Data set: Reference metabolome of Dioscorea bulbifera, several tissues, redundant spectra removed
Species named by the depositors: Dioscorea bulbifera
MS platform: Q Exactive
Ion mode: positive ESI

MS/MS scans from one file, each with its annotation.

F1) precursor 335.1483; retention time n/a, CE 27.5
(67.0549, 10.00)[C5H7+] (81.0704, 7.90)[C6H9+] (91.0546, 9.70)[C7H7+] (93.0703, 7.70)[C7H9+] (95.0859, 7.20)[C7H11+]
(105.0701, 9.50)[C8H9+] (131.0855, 7.90)[C10H11+] (143.0854, 12.90)[C11H11+] (157.1010, 25.81)[C12H13+] (159.1166, 7.20)[C12H15+]
(167.0854, 26.81)[C13H11+] (169.1010, 9.60)[C13H13+] (185.0958, 15.70)[C13H13O+] (231.1015, 9.70)[C14H15O3+] (253.1223, 8.00)[C17H17O2+ (CH6O4 lost)]
(271.1322, 11.20)[C17H19O3+ (CH2O2 + H2O lost)] (317.1383, 18.60)[C18H21O5+ (H2O lost)] (335.1485, 100.00)[C18H23O6+ precursor]
C18H23O6+ fits the precursor and fragments; [M+H]+ of C18H22O6. Structure not assigned.

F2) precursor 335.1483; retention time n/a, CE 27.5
(81.0341, 16.10)[C5H5O+] (81.0704, 10.40)[C6H9+] (91.0545, 11.00)[C7H7+] (93.0704, 11.20)[C7H9+] (95.0495, 13.31)[C6H7O+]
(105.0701, 10.30)[C8H9+] (121.0285, 18.01)[C7H5O2+] (131.0855, 14.90)[C10H11+] (133.1011, 10.90)[C10H13+] (159.0803, 42.90)[C11H11O+]
(225.1272, 10.90)[C16H17O+] (235.1115, 13.90)[C17H15O+] (253.1216, 13.00)[C17H17O2+ (CH6O4 lost)] (261.1478, 11.40)[C16H21O3+ (C2H2O3 lost)] (271.1323, 12.30)[C17H19O3+ (CH2O2 + H2O lost)]
(307.1534, 52.69)[C17H23O5+ (CO lost)] (317.1380, 100.00)[C18H21O5+ (H2O lost)] (335.1495, 10.50)[C18H23O6+ precursor]
Likely formula C18H22O6 ([M+H]+, ion C18H23O6+).
Chance of each structure for C18H22O6 [M+H]+: CC12CC(c3ccoc3)OC(=O)C1CCC1C(=O)CC(O)C(O)C12 (in silico) 19%; none of these 81%

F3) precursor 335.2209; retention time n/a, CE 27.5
(67.0549, 47.90)[C5H7+] (69.0342, 41.70)[C4H5O+] (81.0704, 55.42)[C6H9+] (91.0548, 25.71)[C7H7+] (93.0703, 41.80)[C7H9+]
(95.0859, 51.32)[C7H11+] (105.0702, 42.50)[C8H9+] (107.0857, 54.79)[C8H11+] (109.1014, 100.00)[C8H13+] (119.0855, 35.30)[C9H11+]
(121.1013, 43.41)[C9H13+] (133.1012, 29.00)[C10H13+] (135.1165, 22.09)[C10H15+] (137.0959, 42.80)[C9H13O+] (149.0961, 23.00)[C10H13O+]
(299.2003, 23.40)[C20H27O2+ (2 H2O lost)] (317.2105, 33.30)[C20H29O3+ (H2O lost)] (335.2213, 23.71)[C20H31O4+ precursor]
Formula C20H30O4 ([M+H]+), rings plus double bonds: 6. No structure assigned.
